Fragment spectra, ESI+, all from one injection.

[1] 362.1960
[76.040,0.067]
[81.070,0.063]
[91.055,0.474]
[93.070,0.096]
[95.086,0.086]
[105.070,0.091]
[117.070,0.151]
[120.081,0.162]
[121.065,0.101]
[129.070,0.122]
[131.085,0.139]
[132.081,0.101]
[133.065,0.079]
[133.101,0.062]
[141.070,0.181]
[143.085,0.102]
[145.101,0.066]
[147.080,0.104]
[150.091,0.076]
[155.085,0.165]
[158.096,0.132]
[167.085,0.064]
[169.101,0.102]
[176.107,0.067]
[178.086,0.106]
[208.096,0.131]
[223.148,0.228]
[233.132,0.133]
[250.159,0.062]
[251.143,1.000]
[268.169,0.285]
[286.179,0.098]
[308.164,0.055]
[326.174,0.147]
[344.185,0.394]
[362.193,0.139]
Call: The ion is C20H28NO5+. Retention time: 6.5 min.
Fragment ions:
m/z 76.040 C2H6NO2+
m/z 81.070 C6H9+
m/z 91.055 C7H7+
m/z 93.070 C7H9+
m/z 95.086 C7H11+
m/z 105.070 C8H9+
m/z 117.070 C9H9+
m/z 120.081 C8H10N+
m/z 121.065 C8H9O+
m/z 129.070 C10H9+
m/z 132.081 C9H10N+
m/z 133.065 C9H9O+
m/z 141.070 C11H9+
m/z 143.085 C11H11+
m/z 147.080 C10H11O+
m/z 150.091 C9H12NO+
m/z 155.085 C12H11+
m/z 158.096 C11H12N+
m/z 167.085 C13H11+
m/z 169.101 C13H13+
m/z 176.107 C11H14NO+
m/z 178.086 C10H12NO2+
m/z 208.096 C11H14NO3+
m/z 223.148 C17H19+
m/z 233.132 C18H17+
m/z 250.159 C18H20N+
m/z 251.143 C18H19O+
m/z 268.169 C18H22NO+ (C2H6O4 lost)
m/z 286.179 C18H24NO2+ (C2H4O3 lost)
m/z 308.164 C20H22NO2+ (3 H2O lost)
m/z 326.174 C20H24NO3+ (2 H2O lost)
m/z 344.185 C20H26NO4+ (H2O lost)
m/z 362.193 C20H28NO5+ (precursor)

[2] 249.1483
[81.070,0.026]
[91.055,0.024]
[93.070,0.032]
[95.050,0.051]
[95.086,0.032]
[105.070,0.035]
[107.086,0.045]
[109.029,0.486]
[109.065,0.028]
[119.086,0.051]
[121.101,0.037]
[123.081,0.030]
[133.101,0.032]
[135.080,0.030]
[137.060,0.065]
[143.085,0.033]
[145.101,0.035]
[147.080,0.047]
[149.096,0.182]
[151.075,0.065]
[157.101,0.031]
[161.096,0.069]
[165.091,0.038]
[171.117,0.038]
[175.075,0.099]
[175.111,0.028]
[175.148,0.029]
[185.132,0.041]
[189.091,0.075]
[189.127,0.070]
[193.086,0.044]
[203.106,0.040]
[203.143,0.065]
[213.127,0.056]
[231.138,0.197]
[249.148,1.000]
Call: C15H21O3+; most likely C15H20O3 as [M+H]+. No structure assigned. Retention time: 6.5 min.
Fragment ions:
m/z 81.070 C6H9+
m/z 91.055 C7H7+
m/z 93.070 C7H9+
m/z 95.050 C6H7O+
m/z 95.086 C7H11+
m/z 105.070 C8H9+
m/z 107.086 C8H11+
m/z 109.029 C6H5O2+
m/z 109.065 C7H9O+
m/z 119.086 C9H11+
m/z 137.060 C8H9O2+
m/z 143.085 C11H11+
m/z 147.080 C10H11O+
m/z 149.096 C10H13O+
m/z 151.075 C9H11O2+ (C6H10O lost)
m/z 157.101 C12H13+ (C3H8O3 lost)
m/z 161.096 C11H13O+ (C4H8O2 lost)
m/z 165.091 C10H13O2+ (C5H8O lost)
m/z 171.117 C13H15+ (C2H6O3 lost)
m/z 175.075 C11H11O2+ (C4H10O lost)
m/z 175.111 C12H15O+ (C3H6O2 lost)
m/z 175.148 C13H19+ (C2H2O3 lost)
m/z 185.132 C14H17+ (CH2O2 + H2O lost)
m/z 189.091 C12H13O2+ (C3H8O lost)
m/z 189.127 C13H17O+ (C2H4O2 lost)
m/z 193.086 C11H13O3+ (C4H8 lost)
m/z 203.106 C13H15O2+ (C2H6O lost)
m/z 203.143 C14H19O+ (CH2O2 lost)
m/z 213.127 C15H17O+ (2 H2O lost)
m/z 231.138 C15H19O2+ (H2O lost)
m/z 249.148 C15H21O3+ (precursor)

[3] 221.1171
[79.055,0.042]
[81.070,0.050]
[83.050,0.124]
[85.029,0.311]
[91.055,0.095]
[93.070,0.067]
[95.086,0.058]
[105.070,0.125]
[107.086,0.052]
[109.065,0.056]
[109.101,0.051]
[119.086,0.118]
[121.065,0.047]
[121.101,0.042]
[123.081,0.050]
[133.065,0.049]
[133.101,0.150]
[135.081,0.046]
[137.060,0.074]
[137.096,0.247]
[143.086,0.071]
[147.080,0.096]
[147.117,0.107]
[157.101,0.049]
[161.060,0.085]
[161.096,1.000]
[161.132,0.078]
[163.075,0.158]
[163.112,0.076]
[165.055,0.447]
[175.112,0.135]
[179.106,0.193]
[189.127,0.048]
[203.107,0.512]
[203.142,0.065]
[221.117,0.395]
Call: C13H17O3+; most likely C13H16O3 as [M+H]+. No structure assigned. Retention time: 6.5 min.
Fragment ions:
m/z 79.055 C6H7+
m/z 81.070 C6H9+
m/z 83.050 C5H7O+
m/z 85.029 C4H5O2+
m/z 91.055 C7H7+
m/z 93.070 C7H9+
m/z 95.086 C7H11+
m/z 105.070 C8H9+
m/z 107.086 C8H11+
m/z 109.065 C7H9O+
m/z 109.101 C8H13+
m/z 119.086 C9H11+
m/z 121.065 C8H9O+
m/z 133.065 C9H9O+ (C4H8O2 lost)
m/z 137.060 C8H9O2+ (C5H8O lost)
m/z 137.096 C9H13O+ (C4H4O2 lost)
m/z 143.086 C11H11+ (C2H6O3 lost)
m/z 147.080 C10H11O+ (C3H6O2 lost)
m/z 147.117 C11H15+ (C2H2O3 lost)
m/z 157.101 C12H13+ (CH2O2 + H2O lost)
m/z 161.060 C10H9O2+ (C3H8O lost)
m/z 161.096 C11H13O+ (C2H4O2 lost)
m/z 163.075 C10H11O2+ (C3H6O lost)
m/z 163.112 C11H15O+ (C2H2O2 lost)
m/z 165.055 C9H9O3+ (C4H8 lost)
m/z 175.112 C12H15O+ (CH2O2 lost)
m/z 179.106 C11H15O2+ (C2H2O lost)
m/z 203.107 C13H15O2+ (H2O lost)
m/z 221.117 C13H17O3+ (precursor)

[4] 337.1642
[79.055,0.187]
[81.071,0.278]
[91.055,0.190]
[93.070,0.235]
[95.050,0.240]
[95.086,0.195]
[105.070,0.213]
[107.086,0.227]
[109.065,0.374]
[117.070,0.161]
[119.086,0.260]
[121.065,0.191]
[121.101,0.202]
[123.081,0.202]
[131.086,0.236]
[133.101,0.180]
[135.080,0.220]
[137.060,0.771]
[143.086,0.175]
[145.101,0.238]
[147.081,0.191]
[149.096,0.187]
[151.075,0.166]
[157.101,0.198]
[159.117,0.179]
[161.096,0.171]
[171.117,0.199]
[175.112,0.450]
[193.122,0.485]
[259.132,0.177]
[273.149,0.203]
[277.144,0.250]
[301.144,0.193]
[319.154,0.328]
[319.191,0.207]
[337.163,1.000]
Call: C18H25O6+; most likely C18H24O6 as [M+H]+. No structure assigned. Retention time: 6.5 min.
Fragment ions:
m/z 79.055 C6H7+
m/z 81.071 C6H9+
m/z 91.055 C7H7+
m/z 93.070 C7H9+
m/z 95.050 C6H7O+
m/z 95.086 C7H11+
m/z 105.070 C8H9+
m/z 107.086 C8H11+
m/z 109.065 C7H9O+
m/z 117.070 C9H9+
m/z 119.086 C9H11+
m/z 121.065 C8H9O+
m/z 137.060 C8H9O2+
m/z 143.086 C11H11+
m/z 147.081 C10H11O+
m/z 149.096 C10H13O+
m/z 151.075 C9H11O2+
m/z 157.101 C12H13+
m/z 159.117 C12H15+
m/z 161.096 C11H13O+
m/z 171.117 C13H15+
m/z 175.112 C12H15O+
m/z 193.122 C12H17O2+
m/z 259.132 C16H19O3+ (C2H6O3 lost)
m/z 273.149 C17H21O3+ (CH2O2 + H2O lost)
m/z 277.144 C16H21O4+ (C2H4O2 lost)
m/z 301.144 C18H21O4+ (2 H2O lost)
m/z 319.154 C18H23O5+ (H2O lost)
m/z 337.163 C18H25O6+ (precursor)

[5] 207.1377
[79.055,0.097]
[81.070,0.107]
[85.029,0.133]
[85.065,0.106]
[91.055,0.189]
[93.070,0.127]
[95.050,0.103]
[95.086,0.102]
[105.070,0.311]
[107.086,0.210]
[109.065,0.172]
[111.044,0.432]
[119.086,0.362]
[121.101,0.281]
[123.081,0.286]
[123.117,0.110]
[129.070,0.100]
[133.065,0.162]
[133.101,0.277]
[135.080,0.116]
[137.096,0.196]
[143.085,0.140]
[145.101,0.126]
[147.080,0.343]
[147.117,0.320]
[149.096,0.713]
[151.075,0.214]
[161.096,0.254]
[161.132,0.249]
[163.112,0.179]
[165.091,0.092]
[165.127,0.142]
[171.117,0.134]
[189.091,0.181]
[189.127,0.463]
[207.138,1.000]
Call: C13H19O2+; most likely C13H18O2 as [M+H]+. No structure assigned. Retention time: 6.5 min.
Fragment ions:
m/z 79.055 C6H7+
m/z 81.070 C6H9+
m/z 85.029 C4H5O2+
m/z 85.065 C5H9O+
m/z 91.055 C7H7+
m/z 93.070 C7H9+
m/z 95.050 C6H7O+
m/z 95.086 C7H11+
m/z 105.070 C8H9+
m/z 107.086 C8H11+
m/z 109.065 C7H9O+ (C6H10O lost)
m/z 111.044 C6H7O2+ (C7H12 lost)
m/z 119.086 C9H11+ (C4H8O2 lost)
m/z 123.117 C9H15+ (C4H4O2 lost)
m/z 129.070 C10H9+ (C3H10O2 lost)
m/z 133.065 C9H9O+ (C4H10O lost)
m/z 137.096 C9H13O+ (C4H6O lost)
m/z 143.085 C11H11+ (C2H8O2 lost)
m/z 147.080 C10H11O+ (C3H8O lost)
m/z 147.117 C11H15+ (C2H4O2 lost)
m/z 149.096 C10H13O+ (C3H6O lost)
m/z 151.075 C9H11O2+ (C4H8 lost)
m/z 161.096 C11H13O+ (C2H6O lost)
m/z 161.132 C12H17+ (CH2O2 lost)
m/z 163.112 C11H15O+ (C2H4O lost)
m/z 165.091 C10H13O2+ (C3H6 lost)
m/z 165.127 C11H17O+ (C2H2O lost)
m/z 171.117 C13H15+ (2 H2O lost)
m/z 189.127 C13H17O+ (H2O lost)
m/z 207.138 C13H19O2+ (precursor)
Possible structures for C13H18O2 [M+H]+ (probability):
4-Oxo-b-ionone, CC(=O)C=CC1=C(C)C(=O)CCC1(C)C (7%)
CC1=CCC2(O1)C(C)=CC(=O)CC2(C)C (6%)
3,5,5-trimethyl-4-[(E)-3-oxobut-1-enyl]cyclohex-3-en-1-one, CC(=O)C=CC1=C(C)CC(=O)CC1(C)C (5%)
other (82%)

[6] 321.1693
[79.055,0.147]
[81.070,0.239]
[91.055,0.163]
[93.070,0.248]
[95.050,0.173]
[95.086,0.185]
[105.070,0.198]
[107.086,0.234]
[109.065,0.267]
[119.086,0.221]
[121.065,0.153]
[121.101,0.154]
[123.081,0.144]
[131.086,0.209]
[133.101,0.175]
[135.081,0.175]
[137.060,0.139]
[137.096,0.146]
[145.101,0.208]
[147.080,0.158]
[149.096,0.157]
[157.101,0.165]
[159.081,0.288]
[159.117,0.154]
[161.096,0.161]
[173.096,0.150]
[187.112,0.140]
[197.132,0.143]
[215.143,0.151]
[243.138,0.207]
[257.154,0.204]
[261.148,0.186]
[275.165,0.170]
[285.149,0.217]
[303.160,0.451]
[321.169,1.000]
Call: The ion is C18H25O5+. Retention time: 6.5 min.
Fragment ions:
m/z 79.055 C6H7+
m/z 81.070 C6H9+
m/z 91.055 C7H7+
m/z 93.070 C7H9+
m/z 95.050 C6H7O+
m/z 95.086 C7H11+
m/z 105.070 C8H9+
m/z 107.086 C8H11+
m/z 109.065 C7H9O+
m/z 119.086 C9H11+
m/z 121.065 C8H9O+
m/z 137.060 C8H9O2+
m/z 137.096 C9H13O+
m/z 147.080 C10H11O+
m/z 149.096 C10H13O+
m/z 157.101 C12H13+
m/z 159.081 C11H11O+
m/z 159.117 C12H15+
m/z 161.096 C11H13O+
m/z 173.096 C12H13O+
m/z 187.112 C13H15O+
m/z 197.132 C15H17+
m/z 215.143 C15H19O+
m/z 243.138 C16H19O2+ (C2H6O3 lost)
m/z 257.154 C17H21O2+ (CH2O2 + H2O lost)
m/z 261.148 C16H21O3+ (C2H4O2 lost)
m/z 275.165 C17H23O3+ (CH2O2 lost)
m/z 285.149 C18H21O3+ (2 H2O lost)
m/z 303.160 C18H23O4+ (H2O lost)
m/z 321.169 C18H25O5+ (precursor)

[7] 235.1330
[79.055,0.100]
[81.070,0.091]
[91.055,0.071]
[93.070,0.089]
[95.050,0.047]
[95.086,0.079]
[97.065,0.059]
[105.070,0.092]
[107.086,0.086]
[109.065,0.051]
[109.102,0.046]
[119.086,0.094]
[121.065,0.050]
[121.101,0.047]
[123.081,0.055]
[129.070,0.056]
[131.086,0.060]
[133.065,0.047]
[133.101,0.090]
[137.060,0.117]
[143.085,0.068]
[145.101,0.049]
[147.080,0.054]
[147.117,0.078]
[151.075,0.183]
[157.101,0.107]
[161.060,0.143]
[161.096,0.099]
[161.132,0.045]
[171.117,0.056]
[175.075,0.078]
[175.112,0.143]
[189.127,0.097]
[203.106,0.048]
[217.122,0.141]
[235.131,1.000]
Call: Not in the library, but it fragments like parthenolide (C=C1C(=O)OC2C1CCC(C)=CCCC1(C)OC21) offset by -14.0157 = -CH2. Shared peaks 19, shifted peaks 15. That gives C14H18O3 ([M+H]+). The link is tentative. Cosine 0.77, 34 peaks. Retention time: 6.5 min.
Fragment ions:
m/z 79.055 C6H7+
m/z 81.070 C6H9+
m/z 91.055 C7H7+
m/z 93.070 C7H9+
m/z 95.050 C6H7O+
m/z 95.086 C7H11+
m/z 105.070 C8H9+
m/z 107.086 C8H11+
m/z 109.065 C7H9O+
m/z 109.102 C8H13+
m/z 119.086 C9H11+
m/z 121.065 C8H9O+
m/z 129.070 C10H9+
m/z 133.065 C9H9O+
m/z 137.060 C8H9O2+ (C6H10O lost)
m/z 143.085 C11H11+ (C3H8O3 lost)
m/z 147.080 C10H11O+ (C4H8O2 lost)
m/z 147.117 C11H15+ (C3H4O3 lost)
m/z 151.075 C9H11O2+ (C5H8O lost)
m/z 157.101 C12H13+ (C2H6O3 lost)
m/z 161.060 C10H9O2+ (C4H10O lost)
m/z 161.096 C11H13O+ (C3H6O2 lost)
m/z 161.132 C12H17+ (C2H2O3 lost)
m/z 171.117 C13H15+ (CH2O2 + H2O lost)
m/z 175.075 C11H11O2+ (C3H8O lost)
m/z 175.112 C12H15O+ (C2H4O2 lost)
m/z 189.127 C13H17O+ (CH2O2 lost)
m/z 203.106 C13H15O2+ (CH4O lost)
m/z 217.122 C14H17O2+ (H2O lost)
m/z 235.131 C14H19O3+ (precursor)

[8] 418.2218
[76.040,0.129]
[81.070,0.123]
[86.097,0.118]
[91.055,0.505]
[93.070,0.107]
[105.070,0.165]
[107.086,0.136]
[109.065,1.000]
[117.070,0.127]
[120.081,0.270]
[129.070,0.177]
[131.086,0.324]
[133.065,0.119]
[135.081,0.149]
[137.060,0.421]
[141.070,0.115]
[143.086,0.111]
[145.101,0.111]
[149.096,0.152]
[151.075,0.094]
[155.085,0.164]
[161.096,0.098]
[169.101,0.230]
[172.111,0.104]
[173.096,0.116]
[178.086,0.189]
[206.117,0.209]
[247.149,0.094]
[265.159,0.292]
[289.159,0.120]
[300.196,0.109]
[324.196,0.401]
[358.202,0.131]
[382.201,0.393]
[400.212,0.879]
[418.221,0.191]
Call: The ion is C23H32NO6+. Retention time: 6.6 min.
Fragment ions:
m/z 76.040 C2H6NO2+
m/z 81.070 C6H9+
m/z 86.097 C5H12N+
m/z 91.055 C7H7+
m/z 93.070 C7H9+
m/z 105.070 C8H9+
m/z 107.086 C8H11+
m/z 109.065 C7H9O+
m/z 117.070 C9H9+
m/z 120.081 C8H10N+
m/z 129.070 C10H9+
m/z 133.065 C9H9O+
m/z 137.060 C8H9O2+
m/z 141.070 C11H9+
m/z 143.086 C11H11+
m/z 149.096 C10H13O+
m/z 151.075 C9H11O2+
m/z 155.085 C12H11+
m/z 161.096 C11H13O+
m/z 169.101 C13H13+
m/z 172.111 C12H14N+
m/z 173.096 C12H13O+
m/z 178.086 C10H12NO2+
m/z 206.117 C12H16NO2+
m/z 265.159 C19H21O+
m/z 289.159 C21H21O+
m/z 300.196 C19H26NO2+
m/z 324.196 C21H26NO2+ (C2H6O4 lost)
m/z 358.202 C21H28NO4+ (C2H4O2 lost)
m/z 382.201 C23H28NO4+ (2 H2O lost)
m/z 400.212 C23H30NO5+ (H2O lost)
m/z 418.221 C23H32NO6+ (precursor)

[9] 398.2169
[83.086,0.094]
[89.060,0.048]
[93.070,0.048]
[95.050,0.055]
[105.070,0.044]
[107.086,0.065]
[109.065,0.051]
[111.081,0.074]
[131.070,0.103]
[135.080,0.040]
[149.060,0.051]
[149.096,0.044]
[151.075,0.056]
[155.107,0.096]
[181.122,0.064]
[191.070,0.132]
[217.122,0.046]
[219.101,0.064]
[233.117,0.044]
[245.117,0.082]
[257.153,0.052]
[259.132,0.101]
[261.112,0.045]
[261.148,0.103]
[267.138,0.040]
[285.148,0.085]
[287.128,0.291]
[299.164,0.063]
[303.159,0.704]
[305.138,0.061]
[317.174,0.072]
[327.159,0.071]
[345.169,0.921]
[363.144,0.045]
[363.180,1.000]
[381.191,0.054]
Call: C20H32NO7+; most likely C20H28O7 as [M+NH4]+. No structure assigned. Retention time: 6.6 min.
Fragment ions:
m/z 83.086 C6H11+
m/z 89.060 C4H9O2+
m/z 93.070 C7H9+
m/z 95.050 C6H7O+
m/z 105.070 C8H9+
m/z 107.086 C8H11+
m/z 109.065 C7H9O+
m/z 111.081 C7H11O+
m/z 131.070 C6H11O3+
m/z 149.060 C9H9O2+
m/z 149.096 C10H13O+
m/z 151.075 C9H11O2+
m/z 155.107 C9H15O2+
m/z 181.122 C11H17O2+
m/z 191.070 C11H11O3+
m/z 217.122 C14H17O2+
m/z 219.101 C13H15O3+
m/z 233.117 C14H17O3+
m/z 257.153 C17H21O2+
m/z 261.148 C16H21O3+
m/z 267.138 C18H19O2+
m/z 285.148 C18H21O3+
m/z 287.128 C17H19O4+
m/z 299.164 C19H23O3+ (CH9NO4 lost)
m/z 303.159 C18H23O4+ (C2H9NO3 lost)
m/z 305.138 C17H21O5+ (C3H11NO2 lost)
m/z 317.174 C19H25O4+ (CH7NO3 lost)
m/z 327.159 C20H23O4+ (H9NO3 lost)
m/z 345.169 C20H25O5+ (2 H2O + NH3 lost)
m/z 363.180 C20H27O6+ (H2O + NH3 lost)
m/z 381.191 C20H29O7+ (NH3 lost)

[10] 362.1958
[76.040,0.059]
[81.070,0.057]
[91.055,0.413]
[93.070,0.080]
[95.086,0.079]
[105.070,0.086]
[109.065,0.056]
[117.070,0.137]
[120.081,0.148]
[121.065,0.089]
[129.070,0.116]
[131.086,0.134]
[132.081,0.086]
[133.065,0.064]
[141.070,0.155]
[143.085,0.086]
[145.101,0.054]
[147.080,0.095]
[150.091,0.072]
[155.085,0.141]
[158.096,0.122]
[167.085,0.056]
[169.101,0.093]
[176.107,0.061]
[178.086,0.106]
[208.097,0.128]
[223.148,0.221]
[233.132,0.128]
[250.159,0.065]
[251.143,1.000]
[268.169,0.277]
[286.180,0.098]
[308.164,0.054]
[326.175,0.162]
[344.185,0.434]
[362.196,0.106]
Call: The ion is C20H28NO5+. Retention time: 6.6 min.
Fragment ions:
m/z 76.040 C2H6NO2+
m/z 81.070 C6H9+
m/z 91.055 C7H7+
m/z 93.070 C7H9+
m/z 95.086 C7H11+
m/z 105.070 C8H9+
m/z 109.065 C7H9O+
m/z 117.070 C9H9+
m/z 120.081 C8H10N+
m/z 121.065 C8H9O+
m/z 129.070 C10H9+
m/z 132.081 C9H10N+
m/z 133.065 C9H9O+
m/z 141.070 C11H9+
m/z 143.085 C11H11+
m/z 147.080 C10H11O+
m/z 150.091 C9H12NO+
m/z 155.085 C12H11+
m/z 158.096 C11H12N+
m/z 167.085 C13H11+
m/z 169.101 C13H13+
m/z 176.107 C11H14NO+
m/z 178.086 C10H12NO2+
m/z 208.097 C11H14NO3+
m/z 223.148 C17H19+
m/z 233.132 C18H17+
m/z 250.159 C18H20N+
m/z 251.143 C18H19O+
m/z 268.169 C18H22NO+ (C2H6O4 lost)
m/z 286.180 C18H24NO2+ (C2H4O3 lost)
m/z 308.164 C20H22NO2+ (3 H2O lost)
m/z 326.175 C20H24NO3+ (2 H2O lost)
m/z 344.185 C20H26NO4+ (H2O lost)
m/z 362.196 C20H28NO5+ (precursor)

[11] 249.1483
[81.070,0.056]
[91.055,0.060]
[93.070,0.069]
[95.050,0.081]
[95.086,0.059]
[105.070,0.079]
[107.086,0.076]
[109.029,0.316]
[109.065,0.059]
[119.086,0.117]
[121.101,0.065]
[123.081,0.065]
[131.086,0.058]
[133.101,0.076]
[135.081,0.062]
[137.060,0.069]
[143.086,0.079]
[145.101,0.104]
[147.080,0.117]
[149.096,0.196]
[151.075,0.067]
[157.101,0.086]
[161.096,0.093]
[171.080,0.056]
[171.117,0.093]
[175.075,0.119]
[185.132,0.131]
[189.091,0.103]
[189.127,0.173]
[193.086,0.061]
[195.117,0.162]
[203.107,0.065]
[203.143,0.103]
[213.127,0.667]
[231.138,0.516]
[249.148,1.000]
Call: C15H21O3+; most likely C15H20O3 as [M+H]+. No structure assigned. Retention time: 6.6 min.
Fragment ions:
m/z 81.070 C6H9+
m/z 91.055 C7H7+
m/z 93.070 C7H9+
m/z 95.050 C6H7O+
m/z 95.086 C7H11+
m/z 105.070 C8H9+
m/z 107.086 C8H11+
m/z 109.029 C6H5O2+
m/z 109.065 C7H9O+
m/z 119.086 C9H11+
m/z 137.060 C8H9O2+
m/z 143.086 C11H11+
m/z 147.080 C10H11O+
m/z 149.096 C10H13O+
m/z 151.075 C9H11O2+ (C6H10O lost)
m/z 157.101 C12H13+ (C3H8O3 lost)
m/z 161.096 C11H13O+ (C4H8O2 lost)
m/z 171.080 C12H11O+ (C3H10O2 lost)
m/z 171.117 C13H15+ (C2H6O3 lost)
m/z 175.075 C11H11O2+ (C4H10O lost)
m/z 185.132 C14H17+ (CH2O2 + H2O lost)
m/z 189.091 C12H13O2+ (C3H8O lost)
m/z 189.127 C13H17O+ (C2H4O2 lost)
m/z 193.086 C11H13O3+ (C4H8 lost)
m/z 195.117 C15H15+ (3 H2O lost)
m/z 203.107 C13H15O2+ (C2H6O lost)
m/z 203.143 C14H19O+ (CH2O2 lost)
m/z 213.127 C15H17O+ (2 H2O lost)
m/z 231.138 C15H19O2+ (H2O lost)
m/z 249.148 C15H21O3+ (precursor)

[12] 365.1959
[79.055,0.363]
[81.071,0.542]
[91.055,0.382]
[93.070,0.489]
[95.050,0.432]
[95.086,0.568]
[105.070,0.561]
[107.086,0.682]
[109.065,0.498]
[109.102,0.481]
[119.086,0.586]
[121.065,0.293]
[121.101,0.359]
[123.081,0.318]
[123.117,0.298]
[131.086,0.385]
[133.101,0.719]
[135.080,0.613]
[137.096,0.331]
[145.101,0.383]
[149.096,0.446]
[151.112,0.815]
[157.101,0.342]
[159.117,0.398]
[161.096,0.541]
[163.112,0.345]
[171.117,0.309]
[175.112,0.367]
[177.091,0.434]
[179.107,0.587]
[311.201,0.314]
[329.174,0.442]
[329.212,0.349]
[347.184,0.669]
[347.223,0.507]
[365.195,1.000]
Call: The ion is C20H29O6+. Retention time: 6.6 min.
Fragment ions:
m/z 79.055 C6H7+
m/z 81.071 C6H9+
m/z 91.055 C7H7+
m/z 93.070 C7H9+
m/z 95.050 C6H7O+
m/z 95.086 C7H11+
m/z 105.070 C8H9+
m/z 107.086 C8H11+
m/z 109.065 C7H9O+
m/z 109.102 C8H13+
m/z 119.086 C9H11+
m/z 121.065 C8H9O+
m/z 123.117 C9H15+
m/z 137.096 C9H13O+
m/z 149.096 C10H13O+
m/z 151.112 C10H15O+
m/z 157.101 C12H13+
m/z 159.117 C12H15+
m/z 161.096 C11H13O+
m/z 163.112 C11H15O+
m/z 171.117 C13H15+
m/z 175.112 C12H15O+
m/z 177.091 C11H13O2+
m/z 179.107 C11H15O2+
m/z 329.174 C20H25O4+ (2 H2O lost)
m/z 347.184 C20H27O5+ (H2O lost)
m/z 365.195 C20H29O6+ (precursor)

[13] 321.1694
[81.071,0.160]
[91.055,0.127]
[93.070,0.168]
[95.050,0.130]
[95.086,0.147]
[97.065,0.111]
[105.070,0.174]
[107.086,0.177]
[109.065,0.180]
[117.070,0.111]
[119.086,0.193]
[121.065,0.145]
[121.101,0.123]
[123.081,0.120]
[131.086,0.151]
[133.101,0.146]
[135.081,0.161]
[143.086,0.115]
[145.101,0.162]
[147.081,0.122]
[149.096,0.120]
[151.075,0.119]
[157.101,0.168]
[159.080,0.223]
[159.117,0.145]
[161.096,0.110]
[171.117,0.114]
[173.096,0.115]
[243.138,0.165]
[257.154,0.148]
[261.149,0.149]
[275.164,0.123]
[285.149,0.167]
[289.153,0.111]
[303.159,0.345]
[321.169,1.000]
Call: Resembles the [M+H-H2O]+ spectrum of artemisinin (CC1CCC2C(C)C(=O)OC3OC4(C)CCC1C32OO4, m/z 265.1434); the precursor differs by +C3H4O. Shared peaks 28, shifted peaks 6. Ion formula C18H25O5+. The link is tentative. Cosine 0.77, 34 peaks. Retention time: 6.6 min.
Fragment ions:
m/z 81.071 C6H9+
m/z 91.055 C7H7+
m/z 93.070 C7H9+
m/z 95.050 C6H7O+
m/z 95.086 C7H11+
m/z 97.065 C6H9O+
m/z 105.070 C8H9+
m/z 107.086 C8H11+
m/z 109.065 C7H9O+
m/z 117.070 C9H9+
m/z 119.086 C9H11+
m/z 121.065 C8H9O+
m/z 143.086 C11H11+
m/z 147.081 C10H11O+
m/z 149.096 C10H13O+
m/z 151.075 C9H11O2+
m/z 159.080 C11H11O+
m/z 159.117 C12H15+
m/z 161.096 C11H13O+
m/z 173.096 C12H13O+
m/z 243.138 C16H19O2+ (C2H6O3 lost)
m/z 257.154 C17H21O2+ (CH2O2 + H2O lost)
m/z 261.149 C16H21O3+ (C2H4O2 lost)
m/z 275.164 C17H23O3+ (CH2O2 lost)
m/z 285.149 C18H21O3+ (2 H2O lost)
m/z 303.159 C18H23O4+ (H2O lost)
m/z 321.169 C18H25O5+ (precursor)

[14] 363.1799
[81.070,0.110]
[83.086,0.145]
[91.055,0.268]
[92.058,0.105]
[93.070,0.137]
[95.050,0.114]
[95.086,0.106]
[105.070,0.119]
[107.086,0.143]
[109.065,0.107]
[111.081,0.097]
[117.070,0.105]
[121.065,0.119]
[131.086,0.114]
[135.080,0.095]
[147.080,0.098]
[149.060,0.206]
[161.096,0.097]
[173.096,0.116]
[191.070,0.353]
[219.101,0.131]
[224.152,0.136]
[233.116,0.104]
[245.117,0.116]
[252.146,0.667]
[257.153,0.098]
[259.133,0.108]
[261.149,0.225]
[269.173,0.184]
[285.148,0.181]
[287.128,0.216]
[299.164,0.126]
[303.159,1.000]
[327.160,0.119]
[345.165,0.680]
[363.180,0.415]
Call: The ion is C20H27O6+. Retention time: 6.6 min.
Fragment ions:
m/z 81.070 C6H9+
m/z 83.086 C6H11+
m/z 91.055 C7H7+
m/z 93.070 C7H9+
m/z 95.050 C6H7O+
m/z 95.086 C7H11+
m/z 105.070 C8H9+
m/z 107.086 C8H11+
m/z 109.065 C7H9O+
m/z 111.081 C7H11O+
m/z 117.070 C9H9+
m/z 121.065 C8H9O+
m/z 147.080 C10H11O+
m/z 149.060 C9H9O2+
m/z 161.096 C11H13O+
m/z 173.096 C12H13O+
m/z 191.070 C11H11O3+
m/z 245.117 C15H17O3+
m/z 257.153 C17H21O2+
m/z 259.133 C16H19O3+
m/z 261.149 C16H21O3+
m/z 285.148 C18H21O3+ (C2H6O3 lost)
m/z 287.128 C17H19O4+ (C3H8O2 lost)
m/z 299.164 C19H23O3+ (CH2O2 + H2O lost)
m/z 303.159 C18H23O4+ (C2H4O2 lost)
m/z 327.160 C20H23O4+ (2 H2O lost)
m/z 363.180 C20H27O6+ (precursor)

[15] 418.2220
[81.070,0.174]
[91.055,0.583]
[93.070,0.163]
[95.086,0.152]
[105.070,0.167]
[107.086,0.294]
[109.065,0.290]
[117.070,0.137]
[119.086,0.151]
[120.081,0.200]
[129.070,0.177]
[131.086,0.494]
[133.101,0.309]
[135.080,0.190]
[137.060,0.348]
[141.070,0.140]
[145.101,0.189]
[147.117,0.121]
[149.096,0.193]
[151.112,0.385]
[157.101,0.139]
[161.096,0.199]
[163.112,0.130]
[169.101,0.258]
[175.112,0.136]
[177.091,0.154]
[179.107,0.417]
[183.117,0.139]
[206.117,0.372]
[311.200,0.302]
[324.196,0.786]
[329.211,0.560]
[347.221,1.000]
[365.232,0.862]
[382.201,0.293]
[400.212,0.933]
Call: The ion is C23H32NO6+. Retention time: 6.7 min.
Fragment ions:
m/z 81.070 C6H9+
m/z 91.055 C7H7+
m/z 93.070 C7H9+
m/z 95.086 C7H11+
m/z 105.070 C8H9+
m/z 107.086 C8H11+
m/z 109.065 C7H9O+
m/z 117.070 C9H9+
m/z 119.086 C9H11+
m/z 120.081 C8H10N+
m/z 129.070 C10H9+
m/z 137.060 C8H9O2+
m/z 141.070 C11H9+
m/z 147.117 C11H15+
m/z 149.096 C10H13O+
m/z 151.112 C10H15O+
m/z 157.101 C12H13+
m/z 161.096 C11H13O+
m/z 163.112 C11H15O+
m/z 169.101 C13H13+
m/z 175.112 C12H15O+
m/z 177.091 C11H13O2+
m/z 179.107 C11H15O2+
m/z 183.117 C14H15+
m/z 206.117 C12H16NO2+
m/z 311.200 C21H27O2+
m/z 324.196 C21H26NO2+ (C2H6O4 lost)
m/z 329.211 C21H29O3+ (C2H3NO3 lost)
m/z 347.221 C21H31O4+ (C2HNO2 lost)
m/z 382.201 C23H28NO4+ (2 H2O lost)
m/z 400.212 C23H30NO5+ (H2O lost)

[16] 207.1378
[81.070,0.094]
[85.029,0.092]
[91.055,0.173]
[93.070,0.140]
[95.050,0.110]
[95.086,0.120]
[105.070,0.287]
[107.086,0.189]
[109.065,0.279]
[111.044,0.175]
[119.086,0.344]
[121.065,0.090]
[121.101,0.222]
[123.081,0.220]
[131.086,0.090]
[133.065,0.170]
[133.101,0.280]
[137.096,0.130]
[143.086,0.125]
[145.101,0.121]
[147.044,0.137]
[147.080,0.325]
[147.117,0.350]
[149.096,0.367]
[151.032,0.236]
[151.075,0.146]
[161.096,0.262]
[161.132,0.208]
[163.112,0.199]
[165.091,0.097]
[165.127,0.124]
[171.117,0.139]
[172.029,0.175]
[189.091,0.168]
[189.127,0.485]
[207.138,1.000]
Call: C13H19O2+; most likely C13H18O2 as [M+H]+. No structure assigned. Retention time: 6.7 min.
Fragment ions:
m/z 81.070 C6H9+
m/z 85.029 C4H5O2+
m/z 91.055 C7H7+
m/z 93.070 C7H9+
m/z 95.050 C6H7O+
m/z 95.086 C7H11+
m/z 105.070 C8H9+
m/z 107.086 C8H11+
m/z 109.065 C7H9O+ (C6H10O lost)
m/z 111.044 C6H7O2+ (C7H12 lost)
m/z 119.086 C9H11+ (C4H8O2 lost)
m/z 121.065 C8H9O+ (C5H10O lost)
m/z 133.065 C9H9O+ (C4H10O lost)
m/z 137.096 C9H13O+ (C4H6O lost)
m/z 143.086 C11H11+ (C2H8O2 lost)
m/z 147.080 C10H11O+ (C3H8O lost)
m/z 147.117 C11H15+ (C2H4O2 lost)
m/z 149.096 C10H13O+ (C3H6O lost)
m/z 151.075 C9H11O2+ (C4H8 lost)
m/z 161.096 C11H13O+ (C2H6O lost)
m/z 161.132 C12H17+ (CH2O2 lost)
m/z 163.112 C11H15O+ (C2H4O lost)
m/z 165.091 C10H13O2+ (C3H6 lost)
m/z 165.127 C11H17O+ (C2H2O lost)
m/z 171.117 C13H15+ (2 H2O lost)
m/z 189.127 C13H17O+ (H2O lost)
m/z 207.138 C13H19O2+ (precursor)

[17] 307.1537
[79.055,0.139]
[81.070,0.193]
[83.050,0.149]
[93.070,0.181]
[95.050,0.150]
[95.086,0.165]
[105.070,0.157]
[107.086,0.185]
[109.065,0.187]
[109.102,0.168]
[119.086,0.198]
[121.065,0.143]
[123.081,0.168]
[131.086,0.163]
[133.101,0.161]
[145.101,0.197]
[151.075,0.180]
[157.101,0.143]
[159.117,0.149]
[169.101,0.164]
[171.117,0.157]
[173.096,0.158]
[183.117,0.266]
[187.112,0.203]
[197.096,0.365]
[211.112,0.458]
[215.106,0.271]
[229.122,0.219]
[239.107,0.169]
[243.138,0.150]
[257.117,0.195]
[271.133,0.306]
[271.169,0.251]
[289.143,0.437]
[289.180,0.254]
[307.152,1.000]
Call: The ion is C17H23O5+. Retention time: 6.7 min.
Fragment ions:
m/z 79.055 C6H7+
m/z 81.070 C6H9+
m/z 83.050 C5H7O+
m/z 93.070 C7H9+
m/z 95.050 C6H7O+
m/z 95.086 C7H11+
m/z 105.070 C8H9+
m/z 107.086 C8H11+
m/z 109.065 C7H9O+
m/z 109.102 C8H13+
m/z 119.086 C9H11+
m/z 121.065 C8H9O+
m/z 151.075 C9H11O2+
m/z 157.101 C12H13+
m/z 159.117 C12H15+
m/z 169.101 C13H13+
m/z 171.117 C13H15+
m/z 173.096 C12H13O+
m/z 183.117 C14H15+
m/z 187.112 C13H15O+
m/z 197.096 C14H13O+
m/z 211.112 C15H15O+ (C2H8O4 lost)
m/z 215.106 C14H15O2+ (C3H8O3 lost)
m/z 229.122 C15H17O2+ (C2H6O3 lost)
m/z 239.107 C16H15O2+ (CH8O3 lost)
m/z 243.138 C16H19O2+ (CH2O2 + H2O lost)
m/z 257.117 C16H17O3+ (CH6O2 lost)
m/z 271.133 C17H19O3+ (2 H2O lost)
m/z 289.143 C17H21O4+ (H2O lost)
m/z 307.152 C17H23O5+ (precursor)

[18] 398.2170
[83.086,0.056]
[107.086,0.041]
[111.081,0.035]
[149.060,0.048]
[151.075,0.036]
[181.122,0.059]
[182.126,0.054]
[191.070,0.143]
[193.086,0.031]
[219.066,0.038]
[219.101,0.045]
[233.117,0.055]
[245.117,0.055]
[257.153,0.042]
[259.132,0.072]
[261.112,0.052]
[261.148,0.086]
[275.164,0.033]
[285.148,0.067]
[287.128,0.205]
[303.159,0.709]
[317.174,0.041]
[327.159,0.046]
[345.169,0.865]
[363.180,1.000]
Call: C20H32NO7+; most likely C20H28O7 as [M+NH4]+. No structure assigned. Retention time: 6.7 min.
Fragment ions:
m/z 83.086 C6H11+
m/z 107.086 C8H11+
m/z 149.060 C9H9O2+
m/z 181.122 C11H17O2+
m/z 191.070 C11H11O3+
m/z 219.101 C13H15O3+
m/z 233.117 C14H17O3+
m/z 257.153 C17H21O2+
m/z 261.148 C16H21O3+
m/z 285.148 C18H21O3+
m/z 287.128 C17H19O4+
m/z 303.159 C18H23O4+ (C2H9NO3 lost)
m/z 317.174 C19H25O4+ (CH7NO3 lost)
m/z 327.159 C20H23O4+ (H9NO3 lost)
m/z 345.169 C20H25O5+ (2 H2O + NH3 lost)
m/z 363.180 C20H27O6+ (H2O + NH3 lost)

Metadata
Source given for the study: environmental samples
MS platform: Q Exactive
Material: seawater dissolved organic matter
Method: IODA acquisition, positive mode
Dataset: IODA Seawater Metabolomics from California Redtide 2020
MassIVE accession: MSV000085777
